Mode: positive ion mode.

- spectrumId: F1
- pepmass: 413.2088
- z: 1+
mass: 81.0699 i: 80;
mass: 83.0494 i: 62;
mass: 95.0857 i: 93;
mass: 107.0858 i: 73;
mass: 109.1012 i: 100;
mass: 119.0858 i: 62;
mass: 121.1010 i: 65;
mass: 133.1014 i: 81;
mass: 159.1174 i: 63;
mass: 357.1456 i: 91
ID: Formula C23H34O4 ([M+K]+), rings plus double bonds: 7. No structure assigned. Retention 10.5 min.
Peak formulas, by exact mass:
  81.0699 = C6H9+
  83.0494 = C5H7O+
  95.0857 = C7H11+
  107.0858 = C8H11+
  109.1012 = C8H13+
  119.0858 = C9H11+
  159.1174 = C12H15+
  357.1456 = C19H26KO4+ (loss of C4H8)

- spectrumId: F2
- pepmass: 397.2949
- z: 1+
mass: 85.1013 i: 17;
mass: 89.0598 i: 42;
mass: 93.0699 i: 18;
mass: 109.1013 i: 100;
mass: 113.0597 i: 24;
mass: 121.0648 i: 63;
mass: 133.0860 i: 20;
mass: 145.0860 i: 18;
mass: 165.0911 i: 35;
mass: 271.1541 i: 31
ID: Ion C23H41O5+, likely [M+H]+ of C23H40O5; structure open. Retention 10.7 min.
Ranked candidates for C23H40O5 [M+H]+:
  0.22 nonoxynol 4, CCCCCCCCCc1ccc(OCCOCCOCCOCCO)cc1
  0.78 other
Peak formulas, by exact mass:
  85.1013 = C6H13+
  93.0699 = C7H9+
  109.1013 = C8H13+
  113.0597 = C6H9O2+
  121.0648 = C8H9O+
  165.0911 = C10H13O2+
  271.1541 = C14H23O5+

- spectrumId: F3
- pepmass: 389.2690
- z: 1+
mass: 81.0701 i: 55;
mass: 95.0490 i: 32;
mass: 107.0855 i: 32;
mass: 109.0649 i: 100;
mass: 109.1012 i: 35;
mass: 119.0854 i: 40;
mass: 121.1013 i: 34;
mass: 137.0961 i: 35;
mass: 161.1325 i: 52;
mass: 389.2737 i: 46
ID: Ion C24H37O4+, likely [M+H]+ of C24H36O4; structure open. Retention 10.8 min.
Peak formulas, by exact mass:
  81.0701 = C6H9+
  95.0490 = C6H7O+
  107.0855 = C8H11+
  109.0649 = C7H9O+
  109.1012 = C8H13+
  119.0854 = C9H11+
  137.0961 = C9H13O+
  161.1325 = C12H17+

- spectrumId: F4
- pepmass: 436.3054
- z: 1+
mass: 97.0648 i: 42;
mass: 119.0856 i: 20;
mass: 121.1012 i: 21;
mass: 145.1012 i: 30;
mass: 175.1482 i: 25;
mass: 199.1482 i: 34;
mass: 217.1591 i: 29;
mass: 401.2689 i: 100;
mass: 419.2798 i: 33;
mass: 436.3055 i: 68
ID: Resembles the [M+NH4]+ spectrum of 12-Ketolithocholic acid (CC(CCC(=O)O)C1CCC2C3CCC4CC(O)CCC4(C)C3CC(=O)C12C, m/z 408.3108); the precursor differs by +CO. So [M+NH4]+ of C25H38O5. The formula is firmer than the structure. Retention 10.8 min.
Peak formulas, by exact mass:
  97.0648 = C6H9O+
  119.0856 = C9H11+
  175.1482 = C13H19+
  199.1482 = C15H19+
  401.2689 = C25H37O4+ (loss of H2O + NH3)
  419.2798 = C25H39O5+ (loss of NH3)
  436.3055 = precursor

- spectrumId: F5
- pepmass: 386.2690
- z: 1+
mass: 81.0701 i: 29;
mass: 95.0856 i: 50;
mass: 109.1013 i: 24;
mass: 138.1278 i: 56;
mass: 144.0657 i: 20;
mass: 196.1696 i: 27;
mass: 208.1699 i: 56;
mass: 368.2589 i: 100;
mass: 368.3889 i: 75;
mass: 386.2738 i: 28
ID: The ion is C24H36NO3+. Retention 11.0 min.
Peak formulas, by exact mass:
  81.0701 = C6H9+
  95.0856 = C7H11+
  109.1013 = C8H13+
  138.1278 = C9H16N+
  144.0657 = C6H10NO3+
  196.1696 = C12H22NO+
  208.1699 = C13H22NO+
  368.2589 = C24H34NO2+ (loss of H2O)

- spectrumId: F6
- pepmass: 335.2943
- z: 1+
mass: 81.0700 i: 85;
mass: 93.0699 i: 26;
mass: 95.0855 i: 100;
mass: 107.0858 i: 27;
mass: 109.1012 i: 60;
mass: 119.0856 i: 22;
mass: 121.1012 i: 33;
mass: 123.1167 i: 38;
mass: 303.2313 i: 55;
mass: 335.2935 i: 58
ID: The ion is C22H39O2+. Retention 11.0 min.
Peak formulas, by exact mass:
  81.0700 = C6H9+
  93.0699 = C7H9+
  95.0855 = C7H11+
  107.0858 = C8H11+
  109.1012 = C8H13+
  119.0856 = C9H11+
  123.1167 = C9H15+
  335.2935 = precursor

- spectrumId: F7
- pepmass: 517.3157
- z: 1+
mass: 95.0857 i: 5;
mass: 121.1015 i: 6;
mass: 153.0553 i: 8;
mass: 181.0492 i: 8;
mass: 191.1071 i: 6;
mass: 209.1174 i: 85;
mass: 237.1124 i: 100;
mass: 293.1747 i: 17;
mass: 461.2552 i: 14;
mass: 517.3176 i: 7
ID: The ion is C30H45O7+. Retention 11.1 min.
Peak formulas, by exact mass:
  95.0857 = C7H11+
  153.0553 = C8H9O3+
  181.0492 = C9H9O4+
  191.1071 = C12H15O2+
  209.1174 = C12H17O3+
  237.1124 = C13H17O4+
  293.1747 = C17H25O4+
  517.3176 = precursor

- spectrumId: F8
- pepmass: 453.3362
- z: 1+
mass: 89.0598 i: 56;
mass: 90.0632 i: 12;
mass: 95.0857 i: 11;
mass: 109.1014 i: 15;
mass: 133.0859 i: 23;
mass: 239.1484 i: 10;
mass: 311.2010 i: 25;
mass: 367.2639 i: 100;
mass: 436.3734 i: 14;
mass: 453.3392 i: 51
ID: The ion is C30H45O3+. Retention 11.4 min.
Peak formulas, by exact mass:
  95.0857 = C7H11+
  109.1014 = C8H13+
  311.2010 = C21H27O2+
  367.2639 = C25H35O2+ (loss of C5H10O)
  453.3392 = precursor

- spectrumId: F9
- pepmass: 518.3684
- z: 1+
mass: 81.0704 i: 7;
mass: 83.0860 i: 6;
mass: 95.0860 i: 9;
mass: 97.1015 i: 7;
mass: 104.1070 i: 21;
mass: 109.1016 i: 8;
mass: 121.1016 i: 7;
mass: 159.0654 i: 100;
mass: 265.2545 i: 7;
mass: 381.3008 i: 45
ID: The ion is C27H52NO8+. Retention 11.4 min.
Peak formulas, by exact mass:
  81.0704 = C6H9+
  83.0860 = C6H11+
  95.0860 = C7H11+
  97.1015 = C7H13+
  109.1016 = C8H13+
  159.0654 = C7H11O4+
  381.3008 = C23H41O4+

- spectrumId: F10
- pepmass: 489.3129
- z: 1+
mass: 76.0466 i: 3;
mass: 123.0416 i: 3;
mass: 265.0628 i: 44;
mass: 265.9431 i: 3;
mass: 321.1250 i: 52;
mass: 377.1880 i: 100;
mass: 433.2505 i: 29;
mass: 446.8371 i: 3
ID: Ion C29H46O4P+, likely [M+H]+ of C29H45O4P; structure open. Retention 12.0 min.
Ranked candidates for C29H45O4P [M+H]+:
  0.30 bis(2,4-ditert-butylphenyl) methyl phosphate, COP(=O)(Oc1ccc(C(C)(C)C)cc1C(C)(C)C)Oc1ccc(C(C)(C)C)cc1C(C)(C)C
  0.08 Cc1cc(C(C)(C)C)c(OP(=O)(O)Oc2ccc(C(C)(C)C)cc2C(C)(C)C)c(C(C)(C)C)c1 (in silico)
  0.62 other
Peak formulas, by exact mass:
  265.0628 = C13H14O4P+
  321.1250 = C17H22O4P+
  377.1880 = C21H30O4P+
  433.2505 = C25H38O4P+ (loss of C4H8)

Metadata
Source given for the study: environmental samples
Acquired on: Q Exactive
Method: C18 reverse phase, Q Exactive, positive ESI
Extract: solid phase extraction (PPL), methanol
Material: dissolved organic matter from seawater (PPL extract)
Title: Lab ETNP 2017 and 2018
